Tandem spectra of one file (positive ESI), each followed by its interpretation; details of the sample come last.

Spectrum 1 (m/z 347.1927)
[60.045,196](C2H6NO+) [70.065,34] [72.081,38] [86.097,413](C5H12N+) [101.071,84](C4H9N2O+) [102.055,36] [117.066,235](C4H9N2O2+) [126.055,94](C6H8NO2+) [129.066,81](C5H9N2O2+) [132.102,491](C6H14NO2+) [133.105,26] [143.082,25] [145.061,999](C5H9N2O3+) [146.064,47] [154.050,76](C7H8NO3+) [157.134,67](C8H17N2O+) [159.113,64](C7H15N2O2+) [171.077,429](C7H11N2O3+) [187.108,39] [189.087,238](C7H13N2O4+) [200.176,73](C10H22N3O+) [201.124,27] [203.139,342](C9H19N2O3+) [204.143,34] [216.098,500](C8H14N3O4+) [217.082,202](C8H13N2O5+) [217.101,42] [329.182,34]
-> C14H27N4O6+; most likely C14H26N4O6 as [M+H]+. No structure assigned. Likely class: Polypeptides. Observed at 0.8 min.
Chance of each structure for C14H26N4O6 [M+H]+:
8% CC(C)CC(NC(=O)C(C)NC(=O)CNC(=O)C(N)CO)C(=O)O (in silico)
5% CCC(C)C(NC(=O)C(C)NC(=O)CNC(=O)C(N)CO)C(=O)O (in silico)
87% other

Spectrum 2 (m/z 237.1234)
[120.081,32](C8H10N+) [165.066,21](C8H9N2O2+) [177.066,21](C9H9N2O2+) [191.118,26](C11H15N2O+) [192.077,16] [219.113,409](C12H15N2O2+) [220.117,51] [237.124,999](C12H17N2O3+ precursor)
-> The ion is C12H17N2O3+. Observed at 0.9 min.

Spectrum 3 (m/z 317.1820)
[86.097,444](C5H12N+) [87.055,153](C3H7N2O+) [88.039,74](C3H6NO2+) [96.044,36] [98.024,51](C4H4NO2+) [99.055,82](C4H7N2O+) [113.071,213](C5H9N2O+) [115.050,72](C4H7N2O2+) [124.040,243](C6H6NO2+) [129.066,74](C5H9N2O2+) [132.102,235](C6H14NO2+) [141.066,489](C6H9N2O2+) [158.093,999](C6H12N3O2+) [159.077,47](C6H11N2O3+) [159.096,60] [169.061,49](C7H9N2O3+) [186.088,461](C7H12N3O3+) [187.072,38] [187.091,39] [201.124,36] [203.139,141](C9H19N2O3+) [213.124,45](C10H17N2O3+) [237.123,160](C12H17N2O3+) [241.118,83](C11H17N2O4+) [254.150,40] [283.129,161] [299.172,46](C13H23N4O4+) [300.156,48](C13H22N3O5+)
-> C13H25N4O5+; most likely C13H24N4O5 as [M+H]+. No structure assigned. Likely class: Polypeptides. Observed at 0.8 min.
Chance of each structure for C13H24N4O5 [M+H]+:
19% Asn-Ala-Leu, CC(C)CC(NC(=O)C(C)NC(=O)C(N)CC(N)=O)C(=O)O
11% Asn-Ala-Ile, CCC(C)C(NC(=O)C(C)NC(=O)C(N)CC(N)=O)C(=O)O
70% other

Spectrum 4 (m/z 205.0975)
[118.065,75](C8H8N+) [132.081,43](C9H10N+) [144.081,129](C10H10N+) [146.060,794](C9H8NO+) [147.064,74] [159.092,85](C10H11N2+) [170.060,39](C11H8NO+) [188.071,999](C11H10NO2+) [189.074,127]
-> [M+H]+, C11H12N2O2, c12ccccc1c(CC(N)C(=O)O)c[nH]2, Tryptophan [level 2] Could also be O=C(O)CNCc1c[nH]c2ccccc12. Belongs to Organoheterocyclic compounds > Indoles and derivatives. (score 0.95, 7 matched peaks). Observed at 1.1 min.

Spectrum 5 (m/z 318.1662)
[86.097,481](C5H12N+) [87.100,25] [88.039,79](C3H6NO2+) [96.044,29] [99.055,75](C4H7N2O+) [113.071,21] [114.055,33] [120.066,41](C4H10NO3+) [124.040,32] [132.102,367](C6H14NO2+) [133.105,23] [141.066,191](C6H9N2O2+) [142.050,30] [143.118,31] [159.077,999](C6H11N2O3+) [160.080,64] [173.129,170](C8H17N2O2+) [187.072,366](C7H11N2O4+) [188.075,31] [201.124,33] [203.139,73](C9H19N2O3+) [254.150,40]
-> C13H24N3O6+; most likely C13H23N3O6 as [M+H]+. No structure assigned. Observed at 1.0 min.

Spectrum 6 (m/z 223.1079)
[120.081,999](C8H10N+ phenylalanine immonium) [121.084,83] [166.086,630](C9H12NO2+) [167.090,66] [177.103,215](C10H13N2O+) [178.106,25] [223.108,33](C11H15N2O3+ precursor)
-> Glycyl-L-phenylalanine, C11H14N2O3, [M+H]+, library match (level 2). SMILES NCC(=O)NC(Cc1ccccc1)C(=O)O. Compound class: Organic acids and derivatives / Carboxylic acids and derivatives. Observed at 1.0 min.

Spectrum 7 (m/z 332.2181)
[60.045,42](C2H6NO+) [72.081,848](C4H10N+) [73.084,46] [84.045,43](C4H6NO+) [86.097,999](C5H12N+) [87.100,54] [88.039,41](C3H6NO2+) [89.071,56](C3H9N2O+) [120.066,52](C4H10NO3+) [127.087,34] [130.050,70](C5H8NO3+) [132.102,94](C6H14NO2+) [141.103,39] [143.118,144](C7H15N2O+) [144.066,81](C6H10NO3+) [157.061,35] [162.076,159](C6H12NO4+) [175.072,133](C6H11N2O4+) [185.165,695](C10H21N2O+) [186.124,190](C8H16N3O2+) [186.169,80] [187.128,55] [203.067,79](C7H11N2O5+) [213.160,270](C11H21N2O2+) [215.139,113](C10H19N2O3+) [219.134,34] [233.150,66](C10H21N2O4+) [314.207,81](C15H28N3O4+)
-> C15H30N3O5+; most likely C15H29N3O5 as [M+H]+. No structure assigned. Observed at 0.8 min.
Chance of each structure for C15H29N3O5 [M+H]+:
9% Leu-Val-Thr, CC(C)CC(N)C(=O)NC(C(=O)NC(C(=O)O)C(C)O)C(C)C
3% Ile-Val-Thr, CCC(C)C(N)C(=O)NC(C(=O)NC(C(=O)O)C(C)O)C(C)C
88% other

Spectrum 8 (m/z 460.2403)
[60.045,35] [70.065,366](C4H8N+) [72.081,63](C4H10N+) [86.096,402](C5H12N+) [87.055,25] [148.061,37] [153.066,20] [157.097,92](C7H13N2O2+) [171.077,23] [173.092,999](C7H13N2O3+) [173.129,276](C8H17N2O2+) [174.096,75] [174.132,21] [185.092,79](C8H13N2O3+) [201.087,25] [201.124,117](C9H17N2O3+) [231.170,145](C11H23N2O3+) [242.113,38] [260.124,191](C10H18N3O5+) [261.145,32] [288.155,35]
-> C19H34N5O8+; most likely C19H33N5O8 as [M+H]+. No structure assigned. Likely class: Polypeptides. Observed at 0.8 min.

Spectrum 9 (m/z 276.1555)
[60.045,488](C2H6NO+) [72.045,22] [72.081,28] [84.045,29] [84.081,24] [86.097,999](C5H12N+) [87.100,49] [89.071,41](C3H9N2O+) [117.066,429](C4H9N2O2+) [118.050,23] [129.102,32] [130.050,40] [132.102,840](C6H14NO2+) [133.105,52] [143.118,339](C7H15N2O+) [145.061,517](C5H9N2O3+) [146.064,31] [148.061,24] [171.113,41](C8H15N2O2+) [189.124,502](C8H17N2O3+) [190.127,35] [231.134,49](C10H19N2O4+) [258.145,24] [276.156,50](C11H22N3O5+ precursor)
-> C11H22N3O5+; most likely C11H21N3O5 as [M+H]+. No structure assigned. Likely class: Carboxylic acids and derivatives. Observed at 0.8 min.
Chance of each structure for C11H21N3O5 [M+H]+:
45% Ser-Gly-Leu, CC(C)CC(NC(=O)CNC(=O)C(N)CO)C(=O)O
5% Ser-Gly-Ile, CCC(C)C(NC(=O)CNC(=O)C(N)CO)C(=O)O
50% other

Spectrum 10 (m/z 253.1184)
[60.045,639](C2H6NO+) [70.065,26](C4H8N+) [87.055,36](C3H7N2O+) [120.081,746](C8H10N+ phenylalanine immonium) [121.084,63] [131.049,23](C9H7O+) [140.069,30] [154.084,30] [162.091,41](C10H12NO+) [166.086,999](C9H12NO2+) [167.090,94] [174.022,21] [207.113,233](C11H15N2O2+) [208.117,28] [235.108,59](C12H15N2O3+) [253.118,163](C12H17N2O4+ precursor)
-> C12H16N2O4, seen as [M+H]+. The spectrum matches Ser-phe, NC(CO)C(=O)NC(Cc1ccccc1)C(=O)O (MSI level 2). Belongs to Carboxylic acids and derivatives. Observed at 0.9 min.

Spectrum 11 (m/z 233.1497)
[56.050,71](C3H6N+) [58.066,57](C3H8N+) [72.081,423](C4H10N+) [73.084,23] [74.060,651](C3H8NO+) [75.064,23] [84.045,96](C4H6NO+) [84.081,30] [86.097,137](C5H12N+) [87.100,79] [101.071,51](C4H9N2O+) [128.107,25] [129.103,20] [132.102,999](C6H14NO2+) [133.105,68] [155.118,45](C8H15N2O+) [173.129,282](C8H17N2O2+) [201.124,22] [215.139,66](C10H19N2O3+) [233.150,153](C10H21N2O4+ precursor)
-> C10H21N2O4+; most likely C10H20N2O4 as [M+H]+. No structure assigned. Likely class: Carboxylic acids and derivatives. Observed at 0.9 min.
Chance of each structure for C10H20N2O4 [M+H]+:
23% COC(=O)C(NC(=O)C(N)C(C)O)C(C)C (in silico)
77% other

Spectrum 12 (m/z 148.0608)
[56.050,45](C3H6N+) [84.045,999](C4H6NO+) [84.081,193] [85.048,52] [102.055,313](C4H8NO2+) [104.053,31] [123.965,29] [130.050,339](C5H8NO3+) [130.087,83] [130.967,20] [131.054,21] [148.061,69](C5H10NO4+ precursor)
-> Putatively glutamic acid (C5H9NO4, [M+H]+): NC(CCC(=O)O)C(=O)O. Compound class: Organic acids and derivatives / Carboxylic acids and derivatives. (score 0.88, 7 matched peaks). Observed at 1.0 min.

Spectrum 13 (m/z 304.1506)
[56.050,28] [70.029,30] [72.081,63](C4H10N+) [74.060,36] [85.040,115](C3H5N2O+) [86.097,999](C5H12N+) [87.100,57] [88.039,178](C3H6NO2+) [98.024,44](C4H4NO2+) [99.055,27] [110.024,47](C5H4NO2+) [127.050,223](C5H7N2O2+) [132.102,516](C6H14NO2+) [133.106,37] [143.118,188](C7H15N2O+) [145.061,237](C5H9N2O3+) [145.097,124](C6H13N2O2+) [159.113,192](C7H15N2O2+) [173.056,196](C6H9N2O4+) [173.092,82](C7H13N2O3+) [187.108,46](C8H15N2O3+) [189.124,218](C8H17N2O3+) [217.134,29] [223.108,83](C11H15N2O3+) [240.134,236](C11H18N3O3+) [245.129,120] [269.114,38] [286.140,34]
-> C12H22N3O6+; most likely C12H21N3O6 as [M+H]+. No structure assigned. Likely class: Polypeptides. Observed at 0.9 min.
Chance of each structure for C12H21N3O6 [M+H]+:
16% Asp-Gly-Leu, CC(C)CC(NC(=O)CNC(=O)C(N)CC(=O)O)C(=O)O
9% Asp-Gly-Ile, CCC(C)C(NC(=O)CNC(=O)C(N)CC(=O)O)C(=O)O
75% other

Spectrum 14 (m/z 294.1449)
[83.061,139](C4H7N2+) [84.045,98](C4H6NO+) [101.071,26] [120.081,999](C8H10N+) [121.084,90] [166.087,162](C9H12NO2+) [191.118,474](C11H15N2O+) [192.122,56] [219.113,86](C12H15N2O2+) [223.108,100](C11H15N2O3+) [230.129,25] [231.113,115](C13H15N2O2+) [276.134,200](C14H18N3O3+) [277.119,75](C14H17N2O4+) [277.138,38]
-> The ion is C14H20N3O4+. Likely class: Carboxylic acids and derivatives. Observed at 0.9 min.

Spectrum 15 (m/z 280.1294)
[70.029,88](C3H4NO+) [87.055,505](C3H7N2O+) [91.054,144](C7H7+ benzyl/tropylium) [120.081,623](C8H10N+ phenylalanine immonium) [121.084,49] [130.065,90](C9H8N+) [131.049,110](C9H7O+) [149.060,47](C9H9O2+) [157.065,45](C11H9O+) [166.086,345](C9H12NO2+) [172.076,81](C11H10NO+) [175.087,663](C10H11N2O+) [176.090,76] [177.103,95](C10H13N2O+) [182.060,93](C12H8NO+) [200.071,999](C12H10NO2+) [201.074,128] [203.082,44](C11H11N2O2+) [217.097,80](C12H13N2O2+) [221.092,457](C11H13N2O3+) [222.096,50] [228.066,65] [234.124,127](C12H16N3O2+) [245.092,128](C13H13N2O3+) [246.076,658] [247.080,113] [263.103,263](C13H15N2O4+) [280.129,51](C13H18N3O4+ precursor)
-> [M+H]+, C13H17N3O4, NC(=O)CC(N)C(=O)NC(Cc1ccccc1)C(=O)O, asparaginyl-phenylalanine [level 2]. Compound class: Organic acids and derivatives > Carboxylic acids and derivatives. Observed at 0.9 min.

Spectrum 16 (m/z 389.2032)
[55.055,50](C4H7+) [72.081,999](C4H10N+) [73.084,40] [84.045,99](C4H6NO+) [86.097,77](C5H12N+) [102.055,31] [118.086,141](C5H12NO2+) [129.066,93](C5H9N2O2+) [129.103,195](C6H13N2O+) [132.102,66](C6H14NO2+) [143.118,29] [145.061,30] [147.077,53](C5H11N2O3+) [159.092,54](C10H11N2+) [169.097,133](C8H13N2O2+) [170.060,35] [173.056,57](C6H9N2O4+) [175.108,256](C7H15N2O3+) [186.088,54](C7H12N3O3+) [187.108,142](C8H15N2O3+) [212.103,41](C9H14N3O3+) [215.103,216](C9H15N2O4+) [226.119,71](C10H16N3O3+) [240.098,70](C10H14N3O4+) [272.124,110](C11H18N3O5+) [290.135,63](C11H20N3O6+) [325.187,66](C15H25N4O4+) [371.192,37]
-> C16H29N4O7+; most likely C16H28N4O7 as [M+H]+. No structure assigned. Likely class: Polypeptides. Observed at 1.0 min.
Chance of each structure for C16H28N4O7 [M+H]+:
15% CC(C)C(N)C(=O)NC(CC(=O)O)C(=O)NCC(=O)NC(C(=O)O)C(C)C (in silico)
85% other

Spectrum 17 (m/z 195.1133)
[70.065,386](C4H8N+) [71.069,14] [73.029,40](C3H5O2+) [83.930,11] [84.081,33](C5H10N+) [85.946,11] [86.096,11] [89.060,173] [90.063,10] [91.891,10] [98.060,120](C5H8NO+) [109.959,23] [113.940,12] [119.951,12] [120.081,32](C8H10N+) [125.964,11] [131.951,24] [133.086,43] [134.097,11] [135.044,24](C8H7O2+) [149.961,21] [150.092,32](C9H12NO+) [154.967,11] [161.107,14] [170.060,25] [172.952,12] [172.978,19] [195.113,999](C10H15N2O2+ precursor)
-> C10H15N2O2+; most likely C10H14N2O2 as [M+H]+. No structure assigned. Likely class: Carboxylic acids and derivatives. Observed at 0.9 min.
Chance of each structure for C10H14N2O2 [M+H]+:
50% O=C1C2CCCN2C(=O)C2CCCN12
4% C=CCC1NC(=O)C2CCCN2C1=O
3% O=C1NC2(CCC2)C(=O)N2CCCC12
43% other

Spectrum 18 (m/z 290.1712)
[56.050,77](C3H6N+) [70.065,61](C4H8N+) [72.081,125](C4H10N+) [74.060,999](C3H8NO+) [84.045,155](C4H6NO+) [86.060,51](C4H8NO+) [86.097,774](C5H12N+) [87.055,46](C3H7N2O+) [87.100,39] [113.071,108](C5H9N2O+) [115.050,54](C4H7N2O2+) [131.082,577](C5H11N2O2+) [132.102,779](C6H14NO2+) [133.105,55] [142.048,60] [143.118,363](C7H15N2O+) [159.077,813](C6H11N2O3+) [160.080,51] [171.113,47](C8H15N2O2+) [173.129,233](C8H17N2O2+) [189.124,594](C8H17N2O3+) [190.127,46] [201.124,50](C9H17N2O3+) [245.150,53](C11H21N2O4+) [261.055,60] [262.058,76] [272.160,39] [290.171,92](C12H24N3O5+ precursor)
-> C12H24N3O5+; most likely C12H23N3O5 as [M+H]+. No structure assigned. Likely class: Carboxylic acids and derivatives. Observed at 1.0 min.
Chance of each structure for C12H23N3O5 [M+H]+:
29% Thr-Gly-Leu, CC(C)CC(NC(=O)CNC(=O)C(N)C(C)O)C(=O)O
13% Thr-Gly-Ile, CCC(C)C(NC(=O)CNC(=O)C(N)C(C)O)C(=O)O
58% other

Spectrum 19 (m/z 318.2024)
[72.081,177](C4H10N+) [74.060,90](C3H8NO+) [84.045,28] [86.097,106](C5H12N+) [101.071,137](C4H9N2O+) [116.071,33] [128.107,58](C7H14NO+) [129.102,67](C6H13N2O+) [132.102,62](C6H14NO2+) [141.066,50](C6H9N2O2+) [143.082,24] [158.093,49](C6H12N3O2+) [159.077,42](C6H11N2O3+) [159.091,35] [161.092,47](C6H13N2O3+) [173.129,999](C8H17N2O2+) [174.132,88] [186.088,21] [187.072,22] [189.087,43](C7H13N2O4+) [201.124,258](C9H17N2O3+) [202.127,28] [217.155,22] [303.098,27]
-> C14H28N3O5+; most likely C14H27N3O5 as [M+H]+. No structure assigned. Likely class: Polypeptides. Observed at 0.8 min.
Chance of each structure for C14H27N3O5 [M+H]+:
16% Thr-Val-Val, CC(C)C(NC(=O)C(NC(=O)C(N)C(C)O)C(C)C)C(=O)O
3% Ser-Leu-Val, CC(C)CC(NC(=O)C(N)CO)C(=O)NC(C(=O)O)C(C)C
81% other

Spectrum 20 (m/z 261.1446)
[69.070,36] [72.081,177] [84.045,381](C4H6NO+) [86.097,999](C5H12N+) [87.100,56] [102.055,41](C4H8NO2+) [129.103,23] [130.050,129](C5H8NO3+) [132.102,714](C6H14NO2+) [133.106,52] [170.118,38](C9H16NO2+) [183.113,278] [184.117,30] [189.124,22] [198.113,135](C10H16NO3+) [211.108,36] [243.134,118](C11H19N2O4+) [244.118,100](C11H18NO5+) [261.144,141](C11H21N2O5+ precursor)
-> [M+H]+ of C11H20N2O5. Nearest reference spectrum gamma-Glutamylleucine, CC(C)CC(NC(=O)CCC(N)C(=O)O)C(=O)O; the fit is partial, so an isomer is as likely. Belongs to Organic acids and derivatives > Carboxylic acids and derivatives. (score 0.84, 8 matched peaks). Observed at 1.0 min.

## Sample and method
Species: Homo sapiens
Mass spectrometer: Q Exactive
Study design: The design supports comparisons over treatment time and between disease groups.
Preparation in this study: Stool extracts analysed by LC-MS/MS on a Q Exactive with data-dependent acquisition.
Material: feces
Time: week 1
Clinical group: Crohn's disease
Title: Untargeted Metabolomics Samples UCSD
Tags: untargeted metabolomics, LCMS
